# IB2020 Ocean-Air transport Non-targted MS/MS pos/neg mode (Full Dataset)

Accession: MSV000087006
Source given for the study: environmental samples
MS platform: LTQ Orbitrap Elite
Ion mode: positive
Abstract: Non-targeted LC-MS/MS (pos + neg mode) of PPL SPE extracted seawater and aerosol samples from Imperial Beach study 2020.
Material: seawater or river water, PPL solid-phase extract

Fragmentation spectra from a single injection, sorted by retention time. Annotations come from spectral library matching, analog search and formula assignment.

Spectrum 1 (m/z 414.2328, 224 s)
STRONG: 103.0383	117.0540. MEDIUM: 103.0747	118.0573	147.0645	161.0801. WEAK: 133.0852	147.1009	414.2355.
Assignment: C17H36NO10+; most likely C17H32O10 as [M+NH4]+. No structure assigned. Class: Carboxylic acids and derivatives.
Ranked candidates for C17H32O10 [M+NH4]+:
  COC(=O)CCOCCOCCOCCOCCOCCOCC(=O)OC, p=0.19
  COC(=O)CCOCCOCCOCCOCCOCCOCCC(=O)O, p=0.09
  CCOC(=O)COCCOCCOCCOCCOCCOCC(=O)OC (in silico), p=0.08
  not listed, p=0.64
Peak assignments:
  103.0383 C4H7O3+
  103.0747 C5H11O2+
  117.0540 C5H9O3+
  147.0645 C6H11O4+
  161.0801 C7H13O4+
  414.2355 C17H36NO10+ (precursor)

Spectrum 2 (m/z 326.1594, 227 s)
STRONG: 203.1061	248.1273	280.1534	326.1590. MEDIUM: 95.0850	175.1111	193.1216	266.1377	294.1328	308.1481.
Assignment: C16H24NO6+; most likely C16H23NO6 as [M+H]+. No structure assigned. Class: Carboxylic acids and derivatives.
Peak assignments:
  95.0850 C7H11+
  175.1111 C12H15O+
  193.1216 C12H17O2+
  203.1061 C13H15O2+
  248.1273 C14H18NO3+ loss of C2H6O3
  266.1377 C14H20NO4+ loss of C2H4O2
  280.1534 C15H22NO4+ loss of CH2O2
  294.1328 C15H20NO5+ loss of CH4O
  308.1481 C16H22NO5+ loss of H2O
  326.1590 C16H24NO6+ (precursor)

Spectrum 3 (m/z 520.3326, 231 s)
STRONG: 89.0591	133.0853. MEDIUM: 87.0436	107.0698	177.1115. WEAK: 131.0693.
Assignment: Level 2: undecaethylene glycol | C22H46O12 | [M+NH4]+ | OCCOCCOCCOCCOCCOCCOCCOCCOCCOCCOCCO No standard was run, so an isomer is possible.
Peak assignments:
  87.0436 C4H7O2+
  89.0591 C4H9O2+ (*CCOCCO)
  131.0693 C6H11O3+
  133.0853 C6H13O3+ (*CCOCCOCCO)
  177.1115 C8H17O4+ (*CCOCCOCCOCCO)

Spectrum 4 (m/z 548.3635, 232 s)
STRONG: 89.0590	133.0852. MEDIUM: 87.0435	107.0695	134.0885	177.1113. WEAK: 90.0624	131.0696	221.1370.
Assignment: C24H54NO12+; most likely C24H50O12 as [M+NH4]+. No structure assigned. Class: Organooxygen compounds.
Ranked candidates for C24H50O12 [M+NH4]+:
  CCOCCOCCOCCOCCOCCOCCOCCOCCOCCOCCOCCO (in silico), p=0.13
  not listed, p=0.87
Peak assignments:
  87.0435 C4H7O2+
  89.0590 C4H9O2+
  107.0695 C4H11O3+
  131.0696 C6H11O3+
  133.0852 C6H13O3+
  177.1113 C8H17O4+

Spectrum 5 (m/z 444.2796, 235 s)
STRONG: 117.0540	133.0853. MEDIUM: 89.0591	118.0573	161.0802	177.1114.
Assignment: C19H42NO10+; most likely C19H38O10 as [M+NH4]+. No structure assigned.
Ranked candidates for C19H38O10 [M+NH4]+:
  CCOC(=O)CCOCCOCCOCCOCCOCCOCCOCCO, p=0.30
  CCOCCOCCOCCOCCOCCOCCOCCOCC(=O)OC, p=0.22
  not listed, p=0.48
Peak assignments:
  89.0591 C4H9O2+
  117.0540 C5H9O3+
  133.0853 C6H13O3+
  161.0802 C7H13O4+
  177.1114 C8H17O4+

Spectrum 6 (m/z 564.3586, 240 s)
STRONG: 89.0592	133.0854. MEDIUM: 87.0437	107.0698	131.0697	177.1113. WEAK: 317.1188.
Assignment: Formula C24H50O13, ion [M+NH4]+. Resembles dodecaethylene glycol (OCCOCCOCCOCCOCCOCCOCCOCCOCCOCCOCCOCCO) but not peak for peak; possibly an isomer.
Peak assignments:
  87.0437 C4H7O2+
  89.0592 C4H9O2+
  131.0697 C6H11O3+
  133.0854 C6H13O3+
  177.1113 C8H17O4+

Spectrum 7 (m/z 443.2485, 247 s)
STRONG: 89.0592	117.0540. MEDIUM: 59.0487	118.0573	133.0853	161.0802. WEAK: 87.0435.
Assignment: C19H39O11+; most likely C19H38O11 as [M+H]+. No structure assigned.
Ranked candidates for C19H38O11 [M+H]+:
  COC(=O)COCCOCCOCCOCCOCCOCCOCCOCCO, p=0.43
  O=C(O)CCOCCOCCOCCOCCOCCOCCOCCOCCO, p=0.10
  not listed, p=0.47
Peak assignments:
  59.0487 C3H7O+
  89.0592 C4H9O2+
  117.0540 C5H9O3+
  133.0853 C6H13O3+
  161.0802 C7H13O4+

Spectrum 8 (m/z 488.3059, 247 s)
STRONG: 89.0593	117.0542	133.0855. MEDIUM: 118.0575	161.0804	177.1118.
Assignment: C21H46NO11+; most likely C21H42O11 as [M+NH4]+. No structure assigned. Class: Carboxylic acids and derivatives.
Ranked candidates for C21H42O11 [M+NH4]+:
  CCOCCOCCOCCOCCOCCOCCOCCOCCOCC(=O)OC, p=0.40
  CCOC(=O)CCOCCOCCOCCOCCOCCOCCOCCOCCO, p=0.25
  not listed, p=0.35
Peak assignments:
  89.0593 C4H9O2+
  117.0542 C5H9O3+
  133.0855 C6H13O3+
  161.0804 C7H13O4+
  177.1118 C8H17O4+

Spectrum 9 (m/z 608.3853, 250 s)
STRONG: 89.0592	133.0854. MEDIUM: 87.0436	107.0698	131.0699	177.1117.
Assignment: Tentative: HO-PEG13-OH (C26H54O14, [M+NH4]+), OCCOCCOCCOCCOCCOCCOCCOCCOCCOCCOCCOCCOCCO, or a close isomer.
Peak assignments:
  87.0436 C4H7O2+
  89.0592 C4H9O2+
  133.0854 C6H13O3+
  177.1117 C8H17O4+

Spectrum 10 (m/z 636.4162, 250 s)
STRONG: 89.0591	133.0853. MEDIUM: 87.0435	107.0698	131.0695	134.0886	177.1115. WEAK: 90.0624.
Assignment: C28H62NO14+; most likely C28H58O14 as [M+NH4]+. No structure assigned. Class: Organooxygen compounds.
Ranked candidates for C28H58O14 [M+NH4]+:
  CCOCCOCCOCCOCCOCCOCCOCCOCCOCCOCCOCCOCCOCCO, p=0.19
  OCCOCCOCCOCCOCCOCCOCCCCOCCOCCOCCOCCOCCOCCO (in silico), p=0.13
  not listed, p=0.68
Peak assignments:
  87.0435 C4H7O2+
  89.0591 C4H9O2+
  107.0698 C4H11O3+
  131.0695 C6H11O3+
  133.0853 C6H13O3+
  177.1115 C8H17O4+

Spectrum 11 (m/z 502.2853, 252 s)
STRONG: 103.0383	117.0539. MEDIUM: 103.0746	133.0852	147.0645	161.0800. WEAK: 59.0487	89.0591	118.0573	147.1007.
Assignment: C21H44NO12+; most likely C21H40O12 as [M+NH4]+. No structure assigned.
Ranked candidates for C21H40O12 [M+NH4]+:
  COC(=O)CCOCCOCCOCCOCCOCCOCCOCCOCC(=O)OC, p=0.12
  CCOC(=O)COCCOCCOCCOCCOCCOCCOCCOCC(=O)OC (in silico), p=0.11
  COC(=O)CCOCCOCCOCCOCCOCCOCCOCCOCCC(=O)O, p=0.06
  CCOC(=O)CCOCCOCCOCCOCCOCCOCCOCCOCC(=O)O, p=0.04
  not listed, p=0.67
Peak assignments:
  89.0591 C4H9O2+
  103.0383 C4H7O3+
  103.0746 C5H11O2+
  117.0539 C5H9O3+
  133.0852 C6H13O3+
  147.0645 C6H11O4+
  161.0800 C7H13O4+

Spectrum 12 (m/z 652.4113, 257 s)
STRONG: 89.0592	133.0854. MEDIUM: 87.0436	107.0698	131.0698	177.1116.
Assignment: C28H58O15, [M+NH4]+: HO-PEG14-OH or an isomer (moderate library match). C(COCCOCCO)OCCOCCOCCOCCOCCOCCOCCOCCOCCOCCOCCO.
Peak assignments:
  87.0436 C4H7O2+
  89.0592 C4H9O2+
  131.0698 C6H11O3+
  133.0854 C6H13O3+
  177.1116 C8H17O4+

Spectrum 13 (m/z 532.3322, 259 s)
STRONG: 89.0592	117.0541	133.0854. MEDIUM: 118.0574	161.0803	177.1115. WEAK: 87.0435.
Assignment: C23H50NO12+; most likely C23H46O12 as [M+NH4]+. No structure assigned.
Ranked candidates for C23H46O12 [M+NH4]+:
  CCOCCOCCOCCOCCOCCOCCOCCOCCOCCOCC(=O)OC, p=0.30
  CCOC(=O)CCOCCOCCOCCOCCOCCOCCOCCOCCOCCO, p=0.08
  not listed, p=0.62
Peak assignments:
  89.0592 C4H9O2+
  117.0541 C5H9O3+
  133.0854 C6H13O3+
  161.0803 C7H13O4+
  177.1115 C8H17O4+

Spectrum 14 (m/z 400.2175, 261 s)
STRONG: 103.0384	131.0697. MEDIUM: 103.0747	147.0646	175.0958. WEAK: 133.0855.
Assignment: C16H34NO10+; most likely C16H30O10 as [M+NH4]+. No structure assigned. Class: Carboxylic acids and derivatives.
Ranked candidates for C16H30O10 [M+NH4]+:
  CCOC(=O)COCCOCCOCCOCCOCCOCC(=O)O (in silico), p=0.18
  not listed, p=0.82
Peak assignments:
  103.0384 C4H7O3+
  103.0747 C5H11O2+
  131.0697 C6H11O3+
  147.0646 C6H11O4+
  175.0958 C8H15O4+

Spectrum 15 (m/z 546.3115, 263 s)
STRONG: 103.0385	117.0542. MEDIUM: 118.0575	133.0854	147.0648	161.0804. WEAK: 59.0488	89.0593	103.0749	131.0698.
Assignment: C23H48NO13+; most likely C23H44O13 as [M+NH4]+. No structure assigned.
Ranked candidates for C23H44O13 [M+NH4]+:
  CCOC(=O)COCCOCCOCCOCCOCCOCCOCCOCCOCC(=O)OC (in silico), p=0.13
  COC(=O)CCOCCOCCOCCOCCOCCOCCOCCOCCOCC(=O)OC, p=0.08
  COC(=O)COCCOCCOCCOCCOCCOCCOCCOCCOCCOC(C)=O, p=0.06
  CCOC(=O)CCOCCOCCOCCOCCOCCOCCOCCOCCOCC(=O)O, p=0.04
  COC(=O)CCOCCOCCOCCOCCOCCOCCOCCOCCOCCC(=O)O, p=0.03
  not listed, p=0.66
Peak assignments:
  89.0593 C4H9O2+
  103.0385 C4H7O3+
  103.0749 C5H11O2+
  117.0542 C5H9O3+
  133.0854 C6H13O3+
  147.0648 C6H11O4+
  161.0804 C7H13O4+

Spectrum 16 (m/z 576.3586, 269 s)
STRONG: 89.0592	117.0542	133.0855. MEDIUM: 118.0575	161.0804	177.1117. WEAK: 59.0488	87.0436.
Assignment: C25H54NO13+; most likely C25H50O13 as [M+NH4]+. No structure assigned. Class: Carboxylic acids and derivatives.
Ranked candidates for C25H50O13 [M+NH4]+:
  CCOCCOCCOCCOCCOCCOCCOCCOCCOCCOCCOCC(=O)OC, p=0.29
  CCOC(=O)CCOCCOCCOCCOCCOCCOCCOCCOCCOCCOCCO, p=0.06
  not listed, p=0.65
Peak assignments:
  89.0592 C4H9O2+
  117.0542 C5H9O3+
  133.0855 C6H13O3+
  161.0804 C7H13O4+
  177.1117 C8H17O4+

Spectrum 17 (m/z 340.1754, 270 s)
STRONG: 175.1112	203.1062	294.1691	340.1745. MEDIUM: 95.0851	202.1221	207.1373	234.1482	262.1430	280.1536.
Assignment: C17H26NO6+; most likely C17H25NO6 as [M+H]+. No structure assigned.
Peak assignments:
  95.0851 C7H11+
  175.1112 C12H15O+
  202.1221 C13H16NO+
  203.1062 C13H15O2+
  207.1373 C13H19O2+
  234.1482 C14H20NO2+
  262.1430 C15H20NO3+ loss of C2H6O3
  280.1536 C15H22NO4+ loss of C2H4O2
  294.1691 C16H24NO4+ loss of CH2O2
  340.1745 C17H26NO6+ (precursor)

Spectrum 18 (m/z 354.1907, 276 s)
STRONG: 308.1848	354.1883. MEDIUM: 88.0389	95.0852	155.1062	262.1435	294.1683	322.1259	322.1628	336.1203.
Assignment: C18H28NO6+; most likely C18H27NO6 as [M+H]+. No structure assigned.
Peak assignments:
  88.0389 C3H6NO2+
  95.0852 C7H11+
  155.1062 C9H15O2+
  262.1435 C15H20NO3+ loss of C3H8O3
  294.1683 C16H24NO4+ loss of C2H4O2
  308.1848 C17H26NO4+ loss of CH2O2
  322.1628 C17H24NO5+ loss of CH4O
  354.1883 C18H28NO6+ (precursor)

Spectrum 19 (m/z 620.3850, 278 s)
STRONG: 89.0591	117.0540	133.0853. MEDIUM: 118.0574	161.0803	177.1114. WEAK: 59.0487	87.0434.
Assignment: C27H58NO14+; most likely C27H54O14 as [M+NH4]+. No structure assigned.
Ranked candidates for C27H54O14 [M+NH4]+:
  CCOCCOCCOCCOCCOCCOCCOCCOCCOCCOCCOCCOCC(=O)OC, p=0.42
  not listed, p=0.58
Peak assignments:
  87.0434 C4H7O2+
  89.0591 C4H9O2+
  117.0540 C5H9O3+
  133.0853 C6H13O3+
  161.0803 C7H13O4+
  177.1114 C8H17O4+

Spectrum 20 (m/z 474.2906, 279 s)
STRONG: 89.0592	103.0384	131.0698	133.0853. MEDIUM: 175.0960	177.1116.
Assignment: C20H44NO11+; most likely C20H40O11 as [M+NH4]+. No structure assigned.
Ranked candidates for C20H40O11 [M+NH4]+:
  CCOC(=O)COCCOCCOCCOCCOCCOCCOCCOCCO (in silico), p=0.19
  COC(=O)CCOCCOCCOCCOCCOCCOCCOCCOCCO, p=0.04
  not listed, p=0.77
Peak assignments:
  89.0592 C4H9O2+
  103.0384 C4H7O3+
  131.0698 C6H11O3+
  133.0853 C6H13O3+
  175.0960 C8H15O4+
  177.1116 C8H17O4+

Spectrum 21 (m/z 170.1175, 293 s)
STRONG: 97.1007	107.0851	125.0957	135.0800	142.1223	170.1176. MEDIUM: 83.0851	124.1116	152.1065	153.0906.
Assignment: Ion formula C9H16NO2+; adduct and structure open.
Peak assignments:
  83.0851 C6H11+ loss of C3H5NO2
  97.1007 C7H13+ loss of C2H3NO2
  107.0851 C8H11+ loss of CH5NO2
  124.1116 C8H14N+ loss of CH2O2
  125.0957 C8H13O+ loss of CH3NO
  135.0800 C9H11O+ loss of H2O + NH3
  142.1223 C8H16NO+ loss of CO
  152.1065 C9H14NO+ loss of H2O
  153.0906 C9H13O2+ loss of NH3
  170.1176 C9H16NO2+ (precursor)

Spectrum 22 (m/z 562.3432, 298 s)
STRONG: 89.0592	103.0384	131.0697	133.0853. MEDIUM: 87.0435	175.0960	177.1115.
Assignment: C24H52NO13+; most likely C24H48O13 as [M+NH4]+. No structure assigned.
Ranked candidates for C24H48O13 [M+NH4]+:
  CCOC(=O)COCCOCCOCCOCCOCCOCCOCCOCCOCCOCCO (in silico), p=0.19
  not listed, p=0.81
Peak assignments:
  87.0435 C4H7O2+
  89.0592 C4H9O2+
  103.0384 C4H7O3+
  131.0697 C6H11O3+
  133.0853 C6H13O3+
  175.0960 C8H15O4+
  177.1115 C8H17O4+

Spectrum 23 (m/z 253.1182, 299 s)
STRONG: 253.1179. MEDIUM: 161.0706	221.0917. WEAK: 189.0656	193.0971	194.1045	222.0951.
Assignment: C12H17N2O4+; most likely C12H16N2O4 as [M+H]+. No structure assigned.
Ranked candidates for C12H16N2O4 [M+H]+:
  COC(=O)Nc1cc(C)c(NC(=O)OC)cc1C (in silico), p=0.11
  methyl 3-[5-(3-methoxy-3-oxopropyl)pyrazin-2-yl]propanoate, COC(=O)CCc1cnc(CCC(=O)OC)cn1, p=0.07
  COC(=O)CCc1cnc(CCC(=O)OC)nc1, p=0.03
  not listed, p=0.79
Peak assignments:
  161.0706 C9H9N2O+ loss of C3H8O3
  189.0656 C10H9N2O2+ loss of C2H8O2
  193.0971 C10H13N2O2+ loss of C2H4O2
  194.1045 C10H14N2O2+•
  221.0917 C11H13N2O3+ loss of CH4O
  253.1179 C12H17N2O4+ (precursor)

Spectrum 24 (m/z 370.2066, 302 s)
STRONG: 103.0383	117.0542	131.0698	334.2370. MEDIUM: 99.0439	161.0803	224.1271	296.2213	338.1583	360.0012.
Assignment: C15H32NO9+; most likely C15H28O9 as [M+NH4]+. No structure assigned. Class: Carboxylic acids and derivatives.
Ranked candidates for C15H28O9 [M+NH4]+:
  CCOC(=O)COCCOCCOCCOCCOCC(=O)OC (in silico), p=0.14
  COC(=O)CCOCCOCCOCCOCCOCCC(=O)O, p=0.03
  not listed, p=0.83
Peak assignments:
  99.0439 C5H7O2+
  103.0383 C4H7O3+
  117.0542 C5H9O3+
  131.0698 C6H11O3+
  161.0803 C7H13O4+
  224.1271 C12H18NO3+

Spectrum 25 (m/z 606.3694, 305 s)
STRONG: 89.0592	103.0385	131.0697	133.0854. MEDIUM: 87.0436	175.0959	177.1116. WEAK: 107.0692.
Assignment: C26H56NO14+; most likely C26H52O14 as [M+NH4]+. No structure assigned.
Ranked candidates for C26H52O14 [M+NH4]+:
  CCOC(=O)COCCOCCOCCOCCOCCOCCOCCOCCOCCOCCOCCO (in silico), p=0.11
  COC(=O)CCOCCOCCOCCOCCOCCOCCOCCOCCOCCOCCOCCO, p=0.06
  not listed, p=0.83
Peak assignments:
  87.0436 C4H7O2+
  89.0592 C4H9O2+
  103.0385 C4H7O3+
  131.0697 C6H11O3+
  133.0854 C6H13O3+
  175.0959 C8H15O4+
  177.1116 C8H17O4+

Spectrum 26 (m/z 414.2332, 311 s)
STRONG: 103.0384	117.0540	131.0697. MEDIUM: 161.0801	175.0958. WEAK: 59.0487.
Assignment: C17H36NO10+; most likely C17H32O10 as [M+NH4]+. No structure assigned. Class: Carboxylic acids and derivatives.
Ranked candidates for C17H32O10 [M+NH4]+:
  CCOC(=O)COCCOCCOCCOCCOCCOCC(=O)OC (in silico), p=0.16
  COC(=O)CCOCCOCCOCCOCCOCCOCCC(=O)O, p=0.03
  not listed, p=0.81
Peak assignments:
  103.0384 C4H7O3+
  117.0540 C5H9O3+
  131.0697 C6H11O3+
  161.0801 C7H13O4+
  175.0958 C8H15O4+

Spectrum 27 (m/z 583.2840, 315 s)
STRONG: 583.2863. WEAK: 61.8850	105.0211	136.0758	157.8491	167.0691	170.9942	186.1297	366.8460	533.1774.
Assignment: No confident match or formula.

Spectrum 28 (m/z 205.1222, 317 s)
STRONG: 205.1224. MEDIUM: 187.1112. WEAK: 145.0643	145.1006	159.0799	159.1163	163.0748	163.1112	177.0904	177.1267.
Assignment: Ion formula C13H17O2+; adduct and structure open.
Peak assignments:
  145.0643 C10H9O+ loss of C3H8O
  145.1006 C11H13+ loss of C2H4O2
  159.0799 C11H11O+ loss of C2H6O
  159.1163 C12H15+ loss of CH2O2
  163.0748 C10H11O2+ loss of C3H6
  163.1112 C11H15O+ loss of C2H2O
  177.0904 C11H13O2+ loss of C2H4
  177.1267 C12H17O+ loss of CO
  187.1112 C13H15O+ loss of H2O
  205.1224 C13H17O2+ (precursor)

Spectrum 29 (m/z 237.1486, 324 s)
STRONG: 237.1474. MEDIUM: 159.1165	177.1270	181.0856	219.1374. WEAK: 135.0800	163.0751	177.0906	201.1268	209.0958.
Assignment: Ion formula C14H21O3+; adduct and structure open.
Peak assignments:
  135.0800 C9H11O+
  159.1165 C12H15+ loss of C2H6O3
  163.0751 C10H11O2+ loss of C4H10O
  177.0906 C11H13O2+ loss of C3H8O
  177.1270 C12H17O+ loss of C2H4O2
  181.0856 C10H13O3+ loss of C4H8
  201.1268 C14H17O+ loss of 2 H2O
  219.1374 C14H19O2+ loss of H2O
  237.1474 C14H21O3+ (precursor)

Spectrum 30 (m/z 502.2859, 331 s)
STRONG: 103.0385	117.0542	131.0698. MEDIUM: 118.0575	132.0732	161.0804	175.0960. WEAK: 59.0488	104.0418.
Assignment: C21H44NO12+; most likely C21H40O12 as [M+NH4]+. No structure assigned. Class: Carboxylic acids and derivatives.
Ranked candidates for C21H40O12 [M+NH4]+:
  CCOC(=O)COCCOCCOCCOCCOCCOCCOCCOCC(=O)OC (in silico), p=0.20
  not listed, p=0.80
Peak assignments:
  103.0385 C4H7O3+
  117.0542 C5H9O3+
  131.0698 C6H11O3+
  161.0804 C7H13O4+
  175.0960 C8H15O4+
